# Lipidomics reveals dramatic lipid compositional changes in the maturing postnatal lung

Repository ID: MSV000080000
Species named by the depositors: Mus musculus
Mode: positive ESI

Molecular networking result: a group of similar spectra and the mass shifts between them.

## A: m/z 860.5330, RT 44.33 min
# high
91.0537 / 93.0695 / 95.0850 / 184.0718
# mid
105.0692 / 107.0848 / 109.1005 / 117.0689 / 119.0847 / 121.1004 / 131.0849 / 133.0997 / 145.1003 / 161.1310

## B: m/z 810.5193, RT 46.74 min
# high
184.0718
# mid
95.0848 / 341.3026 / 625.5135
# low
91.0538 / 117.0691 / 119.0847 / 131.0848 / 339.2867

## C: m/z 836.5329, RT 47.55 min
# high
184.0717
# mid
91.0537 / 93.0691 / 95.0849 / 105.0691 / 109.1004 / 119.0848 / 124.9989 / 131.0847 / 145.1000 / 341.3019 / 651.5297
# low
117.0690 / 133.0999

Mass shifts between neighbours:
B to C: +26.0135, +C2H2
C to A: +24.0001, +C2

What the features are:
B: C44H77NO10P+; most likely C44H76NO10P as [M+H]+. No structure assigned. Likely class: Glycerophospholipids.
C: C46H79NO10P+; most likely C46H78NO10P as [M+H]+. No structure assigned. Likely class: Glycerophospholipids.
A: C48H79NO10P+; most likely C48H78NO10P as [M+H]+. No structure assigned. Likely class: Glycerophospholipids.
